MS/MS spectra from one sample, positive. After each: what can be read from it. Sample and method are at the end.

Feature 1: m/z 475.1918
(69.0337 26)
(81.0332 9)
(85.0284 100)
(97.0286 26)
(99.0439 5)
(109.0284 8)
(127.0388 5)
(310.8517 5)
Neutral formula C20H27NO11 ([M+NH4]+); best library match amygdalin, SMILES OC1C(OC(C#N)c2ccccc2)OC(COC2OC(CO)C(O)C(O)C2O)C(O)C1O. Isomers are not excluded. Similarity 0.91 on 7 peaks.
Peak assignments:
- 69.0337 C4H5O+
- 81.0332 C5H5O+
- 85.0284 C4H5O2+
- 97.0286 C5H5O2+
- 99.0439 C5H7O2+
- 109.0284 C6H5O2+
- 127.0388 C6H7O3+

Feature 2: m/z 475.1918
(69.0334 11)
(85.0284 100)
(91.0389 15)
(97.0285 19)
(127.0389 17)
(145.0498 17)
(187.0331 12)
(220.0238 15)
Level 2: amygdalin | C20H27NO11 | [M+NH4]+ | N#CC(OC1OC(COC2OC(CO)C(O)C(O)C2O)C(O)C(O)C1O)c1ccccc1 No standard was run, so an isomer is possible. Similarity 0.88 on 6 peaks.
Peak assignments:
- 69.0334 C4H5O+
- 85.0284 C4H5O2+
- 91.0389 C3H7O3+
- 97.0285 C5H5O2+
- 127.0389 C6H7O3+
- 145.0498 C6H9O4+

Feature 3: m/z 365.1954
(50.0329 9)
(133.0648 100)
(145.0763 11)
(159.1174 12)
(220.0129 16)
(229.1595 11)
The ion is C20H29O6+.
Peak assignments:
- 133.0648 C9H9O+
- 159.1174 C12H15+
- 229.1595 C16H21O+

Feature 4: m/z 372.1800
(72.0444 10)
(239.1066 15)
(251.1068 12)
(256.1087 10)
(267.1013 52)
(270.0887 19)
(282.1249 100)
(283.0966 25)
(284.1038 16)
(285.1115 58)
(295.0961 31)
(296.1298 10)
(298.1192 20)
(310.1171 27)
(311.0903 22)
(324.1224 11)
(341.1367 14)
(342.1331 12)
[M+H]+ of C21H25NO5. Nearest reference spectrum Demecolcine, CNC1CCc2cc(OC)c(OC)c(OC)c2-c2ccc(OC)c(=O)cc21; the fit is partial, so an isomer is as likely.
Peak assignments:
- 72.0444 C3H6NO+
- 239.1066 C16H15O2+
- 251.1068 C17H15O2+
- 267.1013 C17H15O3+
- 270.0887 C16H14O4+•
- 282.1249 C18H18O3+•
- 283.0966 C17H15O4+
- 284.1038 C17H16O4+•
- 285.1115 C17H17O4+
- 295.0961 C18H15O4+
- 298.1192 C18H18O4+•
- 324.1224 C19H18NO4+
- 342.1331 C19H20NO5+

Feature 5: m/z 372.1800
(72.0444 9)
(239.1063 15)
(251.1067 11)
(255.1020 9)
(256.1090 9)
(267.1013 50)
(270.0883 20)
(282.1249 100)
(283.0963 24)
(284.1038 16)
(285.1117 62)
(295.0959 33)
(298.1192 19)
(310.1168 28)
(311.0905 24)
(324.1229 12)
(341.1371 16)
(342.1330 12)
Level 3: C21H25NO5 | [M+H]+ | Demecolcine or isomer | CNC1CCc2cc(OC)c(OC)c(OC)c2-c2ccc(OC)c(=O)cc21.
Peak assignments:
- 72.0444 C3H6NO+
- 239.1063 C16H15O2+
- 251.1067 C17H15O2+
- 255.1020 C16H15O3+
- 267.1013 C17H15O3+
- 270.0883 C16H14O4+•
- 282.1249 C18H18O3+•
- 283.0963 C17H15O4+
- 284.1038 C17H16O4+•
- 285.1117 C17H17O4+
- 295.0959 C18H15O4+
- 298.1192 C18H18O4+•
- 324.1229 C19H18NO4+
- 342.1330 C19H20NO5+

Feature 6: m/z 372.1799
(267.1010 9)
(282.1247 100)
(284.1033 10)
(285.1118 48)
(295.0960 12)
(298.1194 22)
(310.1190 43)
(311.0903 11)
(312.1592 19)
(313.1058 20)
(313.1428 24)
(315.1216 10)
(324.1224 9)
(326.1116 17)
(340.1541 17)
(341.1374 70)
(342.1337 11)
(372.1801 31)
C21H25NO5, seen as [M+H]+. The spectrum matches Demecolcine, CNC1CCc2cc(OC)c(OC)c(OC)c2-c2ccc(OC)c(=O)cc21 (MSI level 2).
Peak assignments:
- 267.1010 C17H15O3+
- 282.1247 C18H18O3+•
- 285.1118 C17H17O4+
- 295.0960 C18H15O4+
- 298.1194 C18H18O4+•
- 310.1190 C19H18O4+•
- 312.1592 C19H22NO3+
- 313.1428 C19H21O4+
- 315.1216 C18H19O5+
- 324.1224 C19H18NO4+
- 340.1541 C20H22NO4+
- 341.1374 C20H21O5+
- 342.1337 C19H20NO5+
- 372.1801 C21H26NO5+ precursor

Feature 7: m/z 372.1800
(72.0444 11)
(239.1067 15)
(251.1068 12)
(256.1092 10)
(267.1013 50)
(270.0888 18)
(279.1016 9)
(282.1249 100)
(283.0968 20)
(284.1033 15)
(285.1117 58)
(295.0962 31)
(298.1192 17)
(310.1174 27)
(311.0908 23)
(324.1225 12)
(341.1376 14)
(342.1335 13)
[M+H]+ of C21H25NO5. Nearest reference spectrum Demecolcine, CNC1CCc2cc(OC)c(OC)c(OC)c2-c2ccc(OC)c(=O)cc21; the fit is partial, so an isomer is as likely.
Peak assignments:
- 72.0444 C3H6NO+
- 239.1067 C16H15O2+
- 251.1068 C17H15O2+
- 267.1013 C17H15O3+
- 270.0888 C16H14O4+•
- 282.1249 C18H18O3+•
- 283.0968 C17H15O4+
- 284.1033 C17H16O4+•
- 285.1117 C17H17O4+
- 295.0962 C18H15O4+
- 298.1192 C18H18O4+•
- 324.1225 C19H18NO4+
- 341.1376 C20H21O5+
- 342.1335 C19H20NO5+

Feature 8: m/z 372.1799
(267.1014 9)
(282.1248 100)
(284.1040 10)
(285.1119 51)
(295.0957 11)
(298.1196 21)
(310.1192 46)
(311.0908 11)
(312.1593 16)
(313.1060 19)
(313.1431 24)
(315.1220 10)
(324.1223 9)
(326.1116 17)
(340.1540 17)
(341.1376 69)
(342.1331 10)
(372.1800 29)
[M+H]+, C21H25NO5, COc1ccc2c(cc1=O)C(NC)CCc1cc(OC)c(OC)c(OC)c1-2, Demecolcine [level 2].
Peak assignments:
- 267.1014 C17H15O3+
- 282.1248 C18H18O3+•
- 285.1119 C17H17O4+
- 295.0957 C18H15O4+
- 298.1196 C18H18O4+•
- 310.1192 C19H18O4+•
- 312.1593 C19H22NO3+
- 313.1060 C18H17O5+
- 313.1431 C19H21O4+
- 315.1220 C18H19O5+
- 324.1223 C19H18NO4+
- 340.1540 C20H22NO4+
- 341.1376 C20H21O5+
- 342.1331 C19H20NO5+
- 372.1800 C21H26NO5+ precursor

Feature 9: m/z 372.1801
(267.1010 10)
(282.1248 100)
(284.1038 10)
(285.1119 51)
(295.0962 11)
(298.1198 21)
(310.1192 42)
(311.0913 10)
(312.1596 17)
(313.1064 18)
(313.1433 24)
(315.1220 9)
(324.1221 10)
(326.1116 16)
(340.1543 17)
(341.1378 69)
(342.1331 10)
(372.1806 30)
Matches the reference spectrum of Demecolcine. Formula C21H25NO5, ion [M+H]+, structure CNC1CCc2cc(OC)c(OC)c(OC)c2-c2ccc(OC)c(=O)cc21.
Peak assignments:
- 267.1010 C17H15O3+
- 282.1248 C18H18O3+•
- 284.1038 C17H16O4+•
- 285.1119 C17H17O4+
- 295.0962 C18H15O4+
- 298.1198 C18H18O4+•
- 310.1192 C19H18O4+•
- 312.1596 C19H22NO3+
- 313.1064 C18H17O5+
- 313.1433 C19H21O4+
- 315.1220 C18H19O5+
- 324.1221 C19H18NO4+
- 340.1543 C20H22NO4+
- 341.1378 C20H21O5+
- 342.1331 C19H20NO5+
- 372.1806 C21H26NO5+ precursor

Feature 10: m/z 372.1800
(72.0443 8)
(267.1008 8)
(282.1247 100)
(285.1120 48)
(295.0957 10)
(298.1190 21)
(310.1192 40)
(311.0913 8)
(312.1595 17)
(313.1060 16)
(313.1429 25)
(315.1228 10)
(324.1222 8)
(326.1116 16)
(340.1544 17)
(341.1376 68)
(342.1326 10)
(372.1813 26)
[M+H]+ of Demecolcine (C21H25NO5); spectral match. CNC1CCc2cc(OC)c(OC)c(OC)c2-c2ccc(OC)c(=O)cc21.
Peak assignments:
- 72.0443 C3H6NO+
- 267.1008 C17H15O3+
- 282.1247 C18H18O3+•
- 285.1120 C17H17O4+
- 295.0957 C18H15O4+
- 298.1190 C18H18O4+•
- 310.1192 C19H18O4+•
- 312.1595 C19H22NO3+
- 313.1060 C18H17O5+
- 313.1429 C19H21O4+
- 315.1228 C18H19O5+
- 324.1222 C19H18NO4+
- 340.1544 C20H22NO4+
- 341.1376 C20H21O5+
- 342.1326 C19H20NO5+
- 372.1813 C21H26NO5+ precursor

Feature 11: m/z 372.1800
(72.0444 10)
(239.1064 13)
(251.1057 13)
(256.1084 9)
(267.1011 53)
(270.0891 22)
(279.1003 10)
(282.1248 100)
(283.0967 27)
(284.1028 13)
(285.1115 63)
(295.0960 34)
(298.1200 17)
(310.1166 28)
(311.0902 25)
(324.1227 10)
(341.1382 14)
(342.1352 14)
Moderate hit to Demecolcine, CNC1CCc2cc(OC)c(OC)c(OC)c2-c2ccc(OC)c(=O)cc21; C21H25NO5 as [M+H]+. The formula is firmer than the structure.
Peak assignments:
- 72.0444 C3H6NO+
- 239.1064 C16H15O2+
- 251.1057 C17H15O2+
- 267.1011 C17H15O3+
- 270.0891 C16H14O4+•
- 282.1248 C18H18O3+•
- 283.0967 C17H15O4+
- 285.1115 C17H17O4+
- 295.0960 C18H15O4+
- 298.1200 C18H18O4+•
- 324.1227 C19H18NO4+
- 341.1382 C20H21O5+

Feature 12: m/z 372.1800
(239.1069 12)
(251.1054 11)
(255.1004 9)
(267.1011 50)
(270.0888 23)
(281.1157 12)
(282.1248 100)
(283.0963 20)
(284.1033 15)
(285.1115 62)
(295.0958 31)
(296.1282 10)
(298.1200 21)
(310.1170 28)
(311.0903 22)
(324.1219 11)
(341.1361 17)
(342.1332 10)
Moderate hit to Demecolcine, c1(OC)c(OC)c(OC)cc2c1-c1ccc(OC)c(=O)cc1C(NC)CC2; C21H25NO5 as [M+H]+. The formula is firmer than the structure.
Peak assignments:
- 239.1069 C16H15O2+
- 267.1011 C17H15O3+
- 270.0888 C16H14O4+•
- 282.1248 C18H18O3+•
- 283.0963 C17H15O4+
- 284.1033 C17H16O4+•
- 285.1115 C17H17O4+
- 295.0958 C18H15O4+
- 296.1282 C18H18NO3+
- 298.1200 C18H18O4+•
- 324.1219 C19H18NO4+
- 342.1332 C19H20NO5+

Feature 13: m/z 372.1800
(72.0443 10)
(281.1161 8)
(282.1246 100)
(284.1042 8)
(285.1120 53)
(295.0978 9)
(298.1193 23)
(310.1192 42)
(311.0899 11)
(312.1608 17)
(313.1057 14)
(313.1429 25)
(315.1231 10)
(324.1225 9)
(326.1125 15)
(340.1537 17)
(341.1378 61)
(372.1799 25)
[M+H]+ of Demecolcine (C21H25NO5); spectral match. CNC1CCc2cc(OC)c(OC)c(OC)c2-c2ccc(OC)c(=O)cc21.
Peak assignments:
- 72.0443 C3H6NO+
- 281.1161 C18H17O3+
- 282.1246 C18H18O3+•
- 285.1120 C17H17O4+
- 298.1193 C18H18O4+•
- 310.1192 C19H18O4+•
- 313.1429 C19H21O4+
- 315.1231 C18H19O5+
- 324.1225 C19H18NO4+
- 340.1537 C20H22NO4+
- 341.1378 C20H21O5+
- 372.1799 C21H26NO5+ precursor

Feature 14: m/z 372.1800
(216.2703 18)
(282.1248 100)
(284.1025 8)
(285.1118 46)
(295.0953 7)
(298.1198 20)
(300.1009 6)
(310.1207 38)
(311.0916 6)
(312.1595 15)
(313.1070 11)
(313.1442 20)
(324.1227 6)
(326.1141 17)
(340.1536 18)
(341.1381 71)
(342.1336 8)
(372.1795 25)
Neutral formula C21H25NO5 ([M+H]+); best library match Demecolcine, SMILES CNC1CCc2cc(OC)c(OC)c(OC)c2-c2ccc(OC)c(=O)cc21.
Peak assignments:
- 282.1248 C18H18O3+•
- 285.1118 C17H17O4+
- 298.1198 C18H18O4+•
- 310.1207 C19H18O4+•
- 312.1595 C19H22NO3+
- 313.1070 C18H17O5+
- 313.1442 C19H21O4+
- 324.1227 C19H18NO4+
- 326.1141 C19H18O5+•
- 340.1536 C20H22NO4+
- 341.1381 C20H21O5+
- 342.1336 C19H20NO5+
- 372.1795 C21H26NO5+ precursor

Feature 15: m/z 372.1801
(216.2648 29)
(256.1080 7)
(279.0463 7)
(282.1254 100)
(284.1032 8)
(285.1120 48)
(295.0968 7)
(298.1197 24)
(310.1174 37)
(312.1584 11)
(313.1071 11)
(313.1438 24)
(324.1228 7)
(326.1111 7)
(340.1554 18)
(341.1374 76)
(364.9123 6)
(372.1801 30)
[M+H]+ of C21H25NO5. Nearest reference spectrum Demecolcine, CNC1CCc2cc(OC)c(OC)c(OC)c2-c2ccc(OC)c(=O)cc21; the fit is partial, so an isomer is as likely. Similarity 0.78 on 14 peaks.
Peak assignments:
- 282.1254 C18H18O3+•
- 285.1120 C17H17O4+
- 295.0968 C18H15O4+
- 298.1197 C18H18O4+•
- 312.1584 C19H22NO3+
- 313.1071 C18H17O5+
- 313.1438 C19H21O4+
- 324.1228 C19H18NO4+
- 341.1374 C20H21O5+
- 372.1801 C21H26NO5+ precursor

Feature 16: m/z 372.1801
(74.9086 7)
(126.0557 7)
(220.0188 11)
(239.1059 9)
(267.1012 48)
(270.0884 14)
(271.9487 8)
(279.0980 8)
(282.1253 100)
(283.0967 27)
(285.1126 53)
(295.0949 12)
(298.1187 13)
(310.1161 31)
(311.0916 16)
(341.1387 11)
The ion is C21H26NO5+.
Peak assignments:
- 126.0557 C6H8NO2+
- 239.1059 C16H15O2+
- 267.1012 C17H15O3+
- 270.0884 C16H14O4+•
- 282.1253 C18H18O3+•
- 283.0967 C17H15O4+
- 285.1126 C17H17O4+
- 341.1387 C20H21O5+

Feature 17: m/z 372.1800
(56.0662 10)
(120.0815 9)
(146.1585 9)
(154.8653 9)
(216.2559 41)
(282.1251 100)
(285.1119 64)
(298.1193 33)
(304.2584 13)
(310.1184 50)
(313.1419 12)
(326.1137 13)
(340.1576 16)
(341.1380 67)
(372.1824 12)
The ion is C21H26NO5+.
Peak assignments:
- 120.0815 C8H10N+
- 282.1251 C18H18O3+•
- 285.1119 C17H17O4+
- 298.1193 C18H18O4+•
- 326.1137 C19H18O5+•
- 341.1380 C20H21O5+
- 372.1824 C21H26NO5+ precursor

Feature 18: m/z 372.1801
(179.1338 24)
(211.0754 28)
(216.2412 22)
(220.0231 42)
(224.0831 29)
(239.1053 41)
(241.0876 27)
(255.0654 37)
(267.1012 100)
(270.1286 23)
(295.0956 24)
C21H25NO5, seen as [M+H]+; assigned to Demecolcine, CNC1CCc2cc(OC)c(OC)c(OC)c2-c2ccc(OC)c(=O)cc21. Likely class: Tropones.
Peak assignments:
- 211.0754 C14H11O2+
- 220.0231 C10H6NO5+
- 224.0831 C15H12O2+•
- 241.0876 C18H11N+•
- 255.0654 C15H11O4+
- 267.1012 C17H15O3+
- 295.0956 C18H15O4+
Candidates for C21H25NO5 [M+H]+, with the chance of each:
- Demecolcine, CNC1CCc2cc(OC)c(OC)c(OC)c2-c2ccc(OC)c(=O)cc21, p=0.96
- other, p=0.04

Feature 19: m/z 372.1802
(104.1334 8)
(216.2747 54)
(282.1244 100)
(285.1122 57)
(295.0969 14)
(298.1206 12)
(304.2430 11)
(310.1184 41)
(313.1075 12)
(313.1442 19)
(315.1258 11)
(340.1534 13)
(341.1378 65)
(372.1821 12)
Tentative: Demecolcine (C21H25NO5, [M+H]+), CNC1CCc2cc(OC)c(OC)c(OC)c2-c2ccc(OC)c(=O)cc21, or a close isomer. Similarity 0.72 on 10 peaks.
Peak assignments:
- 282.1244 C18H18O3+•
- 285.1122 C17H17O4+
- 295.0969 C18H15O4+
- 298.1206 C18H18O4+•
- 313.1075 C18H17O5+
- 313.1442 C19H21O4+
- 340.1534 C20H22NO4+
- 341.1378 C20H21O5+
- 372.1821 C21H26NO5+ precursor

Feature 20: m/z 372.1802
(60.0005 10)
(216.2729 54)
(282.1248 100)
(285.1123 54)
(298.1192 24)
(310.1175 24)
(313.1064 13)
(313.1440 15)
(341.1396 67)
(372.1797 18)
The ion is C21H26NO5+.
Peak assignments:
- 282.1248 C18H18O3+•
- 285.1123 C17H17O4+
- 298.1192 C18H18O4+•
- 313.1064 C18H17O5+
- 313.1440 C19H21O4+
- 372.1797 C21H26NO5+ precursor

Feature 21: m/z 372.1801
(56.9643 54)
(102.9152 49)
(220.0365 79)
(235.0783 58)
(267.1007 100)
The ion is C21H26NO5+.
Peak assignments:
- 220.0365 C11H8O5+•
- 267.1007 C17H15O3+

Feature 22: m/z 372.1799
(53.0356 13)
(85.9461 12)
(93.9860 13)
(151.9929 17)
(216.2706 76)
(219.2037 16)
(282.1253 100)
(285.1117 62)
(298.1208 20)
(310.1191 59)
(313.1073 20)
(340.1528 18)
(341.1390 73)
The ion is C21H26NO5+.
Peak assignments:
- 282.1253 C18H18O3+•
- 285.1117 C17H17O4+
- 310.1191 C19H18O4+•
- 313.1073 C18H17O5+
- 341.1390 C20H21O5+

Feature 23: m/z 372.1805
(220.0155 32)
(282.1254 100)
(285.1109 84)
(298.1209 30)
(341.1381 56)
The ion is C21H26NO5+.
Peak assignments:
- 282.1254 C18H18O3+•
- 341.1381 C20H21O5+

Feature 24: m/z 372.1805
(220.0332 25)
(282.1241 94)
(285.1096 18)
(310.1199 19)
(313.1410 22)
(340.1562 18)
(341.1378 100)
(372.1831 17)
Formula C21H25NO5, ion [M+H]+. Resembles Demecolcine (CNC1CCc2cc(OC)c(OC)c(OC)c2-c2ccc(OC)c(=O)cc21) but not peak for peak; possibly an isomer. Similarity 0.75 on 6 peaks.
Peak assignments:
- 282.1241 C18H18O3+•
- 310.1199 C19H18O4+•
- 341.1378 C20H21O5+
- 372.1831 C21H26NO5+ precursor

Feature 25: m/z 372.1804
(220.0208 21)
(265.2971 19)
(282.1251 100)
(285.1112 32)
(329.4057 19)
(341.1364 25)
The ion is C21H26NO5+.
Peak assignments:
- 282.1251 C18H18O3+•
- 285.1112 C17H17O4+

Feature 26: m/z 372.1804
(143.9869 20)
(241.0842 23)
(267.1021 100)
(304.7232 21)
The ion is C21H26NO5+.
Peak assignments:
- 267.1021 C17H15O3+

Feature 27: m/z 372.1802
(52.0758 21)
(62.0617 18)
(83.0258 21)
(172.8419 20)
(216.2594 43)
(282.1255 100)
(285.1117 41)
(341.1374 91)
The ion is C21H26NO5+.
Peak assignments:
- 282.1255 C18H18O3+•
- 285.1117 C17H17O4+
- 341.1374 C20H21O5+

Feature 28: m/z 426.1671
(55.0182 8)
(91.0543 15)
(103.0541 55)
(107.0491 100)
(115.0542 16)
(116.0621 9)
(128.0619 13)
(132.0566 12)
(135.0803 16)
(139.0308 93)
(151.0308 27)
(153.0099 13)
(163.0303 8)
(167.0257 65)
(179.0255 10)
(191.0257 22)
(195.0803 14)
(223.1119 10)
Level 3: C21H25ClO6 | [M+NH4]+ | Dapagliflozin or isomer | CCOc1ccc(Cc2cc(C3OC(CO)C(O)C(O)C3O)ccc2Cl)cc1. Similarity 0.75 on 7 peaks.
Peak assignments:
- 103.0541 C8H7+
- 107.0491 C7H7O+
- 135.0803 C9H11O+
- 139.0308 C8H8Cl+
- 151.0308 C9H8Cl+
- 167.0257 C9H8ClO+
- 191.0257 C11H8ClO+

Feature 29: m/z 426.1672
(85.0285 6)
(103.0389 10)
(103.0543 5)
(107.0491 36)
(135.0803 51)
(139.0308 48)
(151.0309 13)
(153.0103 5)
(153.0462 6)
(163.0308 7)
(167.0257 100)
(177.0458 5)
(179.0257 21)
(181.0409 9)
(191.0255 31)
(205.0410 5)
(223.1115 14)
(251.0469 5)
Tentative: Dapagliflozin (C21H25ClO6, [M+NH4]+), CCOc1ccc(Cc2cc(C3OC(CO)C(O)C(O)C3O)ccc2Cl)cc1, or a close isomer. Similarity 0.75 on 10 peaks.
Peak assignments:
- 103.0389 C4H7O3+
- 103.0543 C8H7+
- 107.0491 C7H7O+
- 135.0803 C9H11O+
- 139.0308 C8H8Cl+
- 167.0257 C9H8ClO+
- 179.0257 C10H8ClO+
- 191.0255 C11H8ClO+
- 251.0469 C13H12ClO3+
